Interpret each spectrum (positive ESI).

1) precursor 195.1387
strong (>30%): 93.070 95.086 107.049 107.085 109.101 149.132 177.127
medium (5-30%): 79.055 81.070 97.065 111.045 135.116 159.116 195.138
Ion formula C12H19O2+; adduct and structure open. Confidence 1.00. Retention time: 1086 s.
Annotated peaks: 195.138: precursor | 177.127: C12H17O+ loss of H2O | 159.116: C12H15+ loss of 2 H2O | 111.045: C6H7O2+ loss of C6H12 | 109.101: C8H13+ loss of C4H6O2 | 107.085: C8H11+ loss of C4H8O2 | 107.049: C7H7O+ loss of C5H12O | 97.065: C6H9O+ loss of C6H10O | 95.086: C7H11+ | 93.070: C7H9+ | 81.070: C6H9+ | 79.055: C6H7+

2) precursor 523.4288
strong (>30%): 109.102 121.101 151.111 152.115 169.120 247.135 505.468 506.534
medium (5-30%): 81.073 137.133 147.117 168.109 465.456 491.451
No confident match or formula. Retention time: 1057 s.

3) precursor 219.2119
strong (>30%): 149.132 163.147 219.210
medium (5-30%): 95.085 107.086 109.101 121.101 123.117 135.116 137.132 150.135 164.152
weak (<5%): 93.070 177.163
Ion formula C16H27+; adduct and structure open. Confidence 1.00. Retention time: 1041 s.
Annotated peaks: 219.210: precursor | 177.163: C13H21+ loss of C3H6 | 163.147: C12H19+ loss of C4H8 | 137.132: C10H17+ loss of C6H10 | 109.101: C8H13+ | 107.086: C8H11+ | 95.085: C7H11+ | 93.070: C7H9+

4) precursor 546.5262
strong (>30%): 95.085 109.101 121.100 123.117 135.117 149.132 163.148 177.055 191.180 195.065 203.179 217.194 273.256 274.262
Ion formula C36H68NO2+; adduct and structure open. Confidence 0.94. Retention time: 1079 s.
Annotated peaks: 273.256: C20H33+ | 217.194: C16H25+ | 203.179: C15H23+ | 191.180: C14H23+ | 163.148: C12H19+ | 109.101: C8H13+ | 95.085: C7H11+

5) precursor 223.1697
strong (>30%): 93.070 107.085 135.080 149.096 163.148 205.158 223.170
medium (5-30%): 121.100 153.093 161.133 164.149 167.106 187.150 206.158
C14H23O2+; most likely C14H22O2 as [M+H]+. No structure assigned. Confidence 0.90. Retention time: 1090 s.
Annotated peaks: 223.170: precursor | 205.158: C14H21O+ loss of H2O | 167.106: C10H15O2+ loss of C4H8 | 163.148: C12H19+ loss of C2H4O2 | 161.133: C12H17+ loss of C2H6O2 | 149.096: C10H13O+ loss of C4H10O | 135.080: C9H11O+ loss of C5H12O | 107.085: C8H11+ | 93.070: C7H9+

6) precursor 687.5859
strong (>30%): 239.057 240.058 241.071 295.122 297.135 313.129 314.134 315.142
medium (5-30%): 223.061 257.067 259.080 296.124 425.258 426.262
Not annotated. Retention time: 1107 s.

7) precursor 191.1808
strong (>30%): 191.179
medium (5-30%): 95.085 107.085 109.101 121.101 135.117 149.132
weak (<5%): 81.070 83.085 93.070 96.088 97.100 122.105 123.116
Ion formula C14H23+; adduct and structure open. Confidence 1.00. Retention time: 1040 s.
Annotated peaks: 191.179: precursor | 109.101: C8H13+ loss of C6H10 | 107.085: C8H11+ loss of C6H12 | 97.100: C7H13+ loss of C7H10 | 95.085: C7H11+ loss of C7H12 | 93.070: C7H9+ loss of C7H14 | 83.085: C6H11+ | 81.070: C6H9+

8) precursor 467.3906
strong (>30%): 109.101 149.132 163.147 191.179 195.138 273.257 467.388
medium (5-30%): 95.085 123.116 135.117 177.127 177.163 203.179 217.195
Ion formula C32H51O2+; adduct and structure open. Class: Prenol lipids. Confidence 0.99. Retention time: 1086 s.
Annotated peaks: 467.388: precursor | 273.257: C20H33+ | 217.195: C16H25+ | 203.179: C15H23+ | 195.138: C12H19O2+ | 191.179: C14H23+ | 177.163: C13H21+ | 177.127: C12H17O+ | 163.147: C12H19+ | 109.101: C8H13+ | 95.085: C7H11+

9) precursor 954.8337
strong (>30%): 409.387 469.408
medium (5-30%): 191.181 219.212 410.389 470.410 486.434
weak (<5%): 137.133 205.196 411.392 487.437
Unknown. Retention time: 1110 s.

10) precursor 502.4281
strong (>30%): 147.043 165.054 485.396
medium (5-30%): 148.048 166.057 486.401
Ion formula C32H56NO3+; adduct and structure open. Confidence 0.97. Retention time: 1070 s.
Annotated peaks: 485.396: C32H53O3+ loss of NH3 | 165.054: C9H9O3+ | 147.043: C9H7O2+

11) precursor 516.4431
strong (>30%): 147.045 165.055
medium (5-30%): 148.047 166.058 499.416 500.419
Unassigned. Retention time: 1103 s.

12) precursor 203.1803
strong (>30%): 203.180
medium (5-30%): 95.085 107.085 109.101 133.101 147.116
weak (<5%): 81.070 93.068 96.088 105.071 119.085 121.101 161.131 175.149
No annotation. Retention time: 1098 s.

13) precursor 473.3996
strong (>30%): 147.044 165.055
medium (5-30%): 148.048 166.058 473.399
No annotation. Retention time: 1100 s.

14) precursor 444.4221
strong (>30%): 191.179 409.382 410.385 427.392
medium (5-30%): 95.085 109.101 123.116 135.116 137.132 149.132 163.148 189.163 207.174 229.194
C30H54NO+; most likely C30H50O as [M+NH4]+. No structure assigned. Class: Prenol lipids. Confidence 0.88. Retention time: 1066 s.
Annotated peaks: 427.392: C30H51O+ loss of NH3 | 409.382: C30H49+ loss of H2O + NH3 | 229.194: C17H25+ | 207.174: C14H23O+ | 191.179: C14H23+ | 189.163: C14H21+ | 163.148: C12H19+ | 137.132: C10H17+ | 109.101: C8H13+ | 95.085: C7H11+

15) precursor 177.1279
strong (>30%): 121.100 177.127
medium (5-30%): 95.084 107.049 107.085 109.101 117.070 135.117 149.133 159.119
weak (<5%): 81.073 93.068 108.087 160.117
Ion formula C12H17O+; adduct and structure open. Confidence 1.00. Retention time: 1089 s.
Annotated peaks: 177.127: precursor | 117.070: C9H9+ loss of C3H8O | 109.101: C8H13+ loss of C4H4O | 107.085: C8H11+ loss of C4H6O | 107.049: C7H7O+ loss of C5H10

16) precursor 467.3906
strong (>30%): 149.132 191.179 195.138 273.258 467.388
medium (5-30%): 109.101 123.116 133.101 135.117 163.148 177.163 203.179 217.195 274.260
Ion formula C32H51O2+; adduct and structure open. Class: Prenol lipids. Confidence 0.99. Retention time: 1087 s.
Annotated peaks: 467.388: precursor | 273.258: C20H33+ | 217.195: C16H25+ | 203.179: C15H23+ | 195.138: C12H19O2+ | 191.179: C14H23+ | 177.163: C13H21+ | 163.148: C12H19+ | 133.101: C10H13+ | 109.101: C8H13+

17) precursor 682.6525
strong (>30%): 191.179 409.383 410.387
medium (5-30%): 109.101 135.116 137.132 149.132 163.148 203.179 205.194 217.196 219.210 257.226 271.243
C46H84NO2+; most likely C46H80O2 as [M+NH4]+. No structure assigned. Confidence 0.93. Retention time: 1096 s.
Annotated peaks: 409.383: C30H49+ | 271.243: C20H31+ | 257.226: C19H29+ | 219.210: C16H27+ | 217.196: C16H25+ | 205.194: C15H25+ | 203.179: C15H23+ | 191.179: C14H23+ | 163.148: C12H19+ | 137.132: C10H17+ | 109.101: C8H13+

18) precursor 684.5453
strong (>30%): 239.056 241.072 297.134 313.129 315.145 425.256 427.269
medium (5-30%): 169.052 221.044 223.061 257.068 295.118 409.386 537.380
No annotation. Retention time: 1112 s.

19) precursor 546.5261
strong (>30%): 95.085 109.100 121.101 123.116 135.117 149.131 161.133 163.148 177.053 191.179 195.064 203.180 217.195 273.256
C36H68NO2+; most likely C36H64O2 as [M+NH4]+. No structure assigned. Confidence 0.94. Retention time: 1078 s.
Annotated peaks: 273.256: C20H33+ | 217.195: C16H25+ | 191.179: C14H23+ | 163.148: C12H19+ | 161.133: C12H17+ | 109.100: C8H13+ | 95.085: C7H11+

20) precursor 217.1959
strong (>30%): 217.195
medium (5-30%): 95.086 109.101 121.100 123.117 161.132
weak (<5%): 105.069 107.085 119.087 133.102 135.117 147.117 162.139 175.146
Ion formula C16H25+; adduct and structure open. Confidence 1.00. Retention time: 1087 s.
Annotated peaks: 217.195: precursor | 175.146: C13H19+ loss of C3H6 | 162.139: C12H18+• | 161.132: C12H17+ loss of C4H8 | 147.117: C11H15+ loss of C5H10 | 109.101: C8H13+ | 107.085: C8H11+ | 105.069: C8H9+ | 95.086: C7H11+

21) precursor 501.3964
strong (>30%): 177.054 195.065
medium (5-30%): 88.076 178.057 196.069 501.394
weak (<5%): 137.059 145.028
Ion formula C32H53O4+; adduct and structure open. Class: Cinnamic acids and derivatives. Confidence 0.91. Retention time: 1050 s.
Annotated peaks: 501.394: precursor | 195.065: C10H11O4+ | 177.054: C10H9O3+ | 137.059: C8H9O2+

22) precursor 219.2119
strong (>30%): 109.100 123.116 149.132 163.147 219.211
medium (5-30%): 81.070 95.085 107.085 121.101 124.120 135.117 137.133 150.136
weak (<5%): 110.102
Ion formula C16H27+; adduct and structure open. Confidence 1.00. Retention time: 1047 s.
Annotated peaks: 219.211: precursor | 163.147: C12H19+ loss of C4H8 | 137.133: C10H17+ loss of C6H10 | 109.100: C8H13+ | 107.085: C8H11+ | 95.085: C7H11+ | 81.070: C6H9+

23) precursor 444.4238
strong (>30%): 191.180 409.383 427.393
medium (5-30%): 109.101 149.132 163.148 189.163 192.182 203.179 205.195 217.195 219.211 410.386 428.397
Ion formula C30H54NO+; adduct and structure open. Confidence 1.00. Retention time: 1040 s.
Annotated peaks: 427.393: C30H51O+ loss of NH3 | 409.383: C30H49+ loss of H2O + NH3 | 219.211: C16H27+ | 217.195: C16H25+ | 205.195: C15H25+ | 203.179: C15H23+ | 191.180: C14H23+ | 189.163: C14H21+ | 163.148: C12H19+ | 109.101: C8H13+

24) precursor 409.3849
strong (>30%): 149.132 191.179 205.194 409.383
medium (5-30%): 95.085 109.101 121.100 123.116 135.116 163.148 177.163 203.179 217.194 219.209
Ion formula C30H49+; adduct and structure open. Confidence 1.00. Retention time: 1076 s.
Annotated peaks: 409.383: precursor | 219.209: C16H27+ | 217.194: C16H25+ | 205.194: C15H25+ | 203.179: C15H23+ | 191.179: C14H23+ | 177.163: C13H21+ | 163.148: C12H19+ | 109.101: C8H13+ | 95.085: C7H11+

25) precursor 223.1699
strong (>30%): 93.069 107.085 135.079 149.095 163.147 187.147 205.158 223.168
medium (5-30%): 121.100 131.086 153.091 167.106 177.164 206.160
C14H23O2+; most likely C14H22O2 as [M+H]+. No structure assigned. Confidence 0.91. Retention time: 1074 s.
Annotated peaks: 223.168: precursor | 205.158: C14H21O+ loss of H2O | 187.147: C14H19+ loss of 2 H2O | 167.106: C10H15O2+ loss of C4H8 | 163.147: C12H19+ loss of C2H4O2 | 153.091: C9H13O2+ loss of C5H10 | 149.095: C10H13O+ loss of C4H10O | 135.079: C9H11O+ loss of C5H12O | 107.085: C8H11+ | 93.069: C7H9+

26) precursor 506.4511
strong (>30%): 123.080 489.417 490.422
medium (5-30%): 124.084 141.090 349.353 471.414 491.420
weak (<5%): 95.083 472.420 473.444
Unassigned. Retention time: 1081 s.

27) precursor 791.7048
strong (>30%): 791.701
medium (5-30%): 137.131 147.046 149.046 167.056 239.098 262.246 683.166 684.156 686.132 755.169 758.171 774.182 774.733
No annotation. Retention time: 1103 s.

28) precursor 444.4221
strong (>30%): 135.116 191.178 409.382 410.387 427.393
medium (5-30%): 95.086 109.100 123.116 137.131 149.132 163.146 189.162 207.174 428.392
C30H54NO+; most likely C30H50O as [M+NH4]+. No structure assigned. Confidence 0.73. Retention time: 1070 s.
Annotated peaks: 427.393: C30H51O+ loss of NH3 | 409.382: C30H49+ loss of H2O + NH3 | 207.174: C14H23O+ | 191.178: C14H23+ | 189.162: C14H21+ | 109.100: C8H13+ | 95.086: C7H11+
Chance of each structure for C30H50O [M+NH4]+: beta-amyrin, CC1(C)CCC2(C)CCC3(C)C(=CCC4C5(C)CCC(O)C(C)(C)C5CCC43C)C2C1 (0.21) | CC(C)C1=C2CCC3(C)C(CCC4C5(C)CCC(O)C(C)(C)C5CCC43C)C2(C)CC1 (0.04) | not listed (0.75)

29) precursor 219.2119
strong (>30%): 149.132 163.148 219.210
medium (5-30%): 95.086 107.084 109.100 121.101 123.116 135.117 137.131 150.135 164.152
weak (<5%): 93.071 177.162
Ion formula C16H27+; adduct and structure open. Confidence 1.00. Retention time: 1042 s.
Annotated peaks: 219.210: precursor | 177.162: C13H21+ loss of C3H6 | 163.148: C12H19+ loss of C4H8 | 137.131: C10H17+ loss of C6H10 | 109.100: C8H13+ | 107.084: C8H11+ | 95.086: C7H11+

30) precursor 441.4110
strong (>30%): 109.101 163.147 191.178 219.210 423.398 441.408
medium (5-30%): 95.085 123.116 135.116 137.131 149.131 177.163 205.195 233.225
C31H53O+; most likely C31H52O as [M+H]+. No structure assigned. Class: Prenol lipids. Confidence 0.92. Retention time: 1077 s.
Annotated peaks: 441.408: precursor | 423.398: C31H51+ loss of H2O | 233.225: C17H29+ | 219.210: C16H27+ | 205.195: C15H25+ | 191.178: C14H23+ | 177.163: C13H21+ | 163.147: C12H19+ | 137.131: C10H17+ | 109.101: C8H13+ | 95.085: C7H11+

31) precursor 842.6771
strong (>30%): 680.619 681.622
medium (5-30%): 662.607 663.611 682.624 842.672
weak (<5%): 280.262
Ion formula C48H92NO10+; adduct and structure open. Confidence 0.96. Retention time: 1053 s.
Annotated peaks: 842.672: precursor | 680.619: C42H82NO5+ | 662.607: C42H80NO4+

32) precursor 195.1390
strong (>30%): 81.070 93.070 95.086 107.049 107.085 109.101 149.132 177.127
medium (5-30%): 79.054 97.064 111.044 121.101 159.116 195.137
Ion formula C12H19O2+; adduct and structure open. Confidence 1.00. Retention time: 1087 s.
Annotated peaks: 195.137: precursor | 177.127: C12H17O+ loss of H2O | 159.116: C12H15+ loss of 2 H2O | 111.044: C6H7O2+ loss of C6H12 | 109.101: C8H13+ loss of C4H6O2 | 107.085: C8H11+ loss of C4H8O2 | 107.049: C7H7O+ loss of C5H12O | 97.064: C6H9O+ loss of C6H10O | 95.086: C7H11+ | 93.070: C7H9+ | 81.070: C6H9+ | 79.054: C6H7+

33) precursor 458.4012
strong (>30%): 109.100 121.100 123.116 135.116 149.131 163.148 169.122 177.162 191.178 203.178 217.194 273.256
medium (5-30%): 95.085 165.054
C30H52NO2+; most likely C30H48O2 as [M+NH4]+. No structure assigned. Confidence 0.92. Retention time: 1065 s.
Annotated peaks: 273.256: C20H33+ | 217.194: C16H25+ | 203.178: C15H23+ | 191.178: C14H23+ | 177.162: C13H21+ | 169.122: C10H17O2+ | 163.148: C12H19+ | 109.100: C8H13+ | 95.085: C7H11+

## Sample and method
Species: Euphorbia hirta
Mass spectrometer: Maxis II q-TOF
Preparation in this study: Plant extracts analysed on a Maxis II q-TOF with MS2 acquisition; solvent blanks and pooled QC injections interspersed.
Sample: material: stem
Dataset: Various plant parts
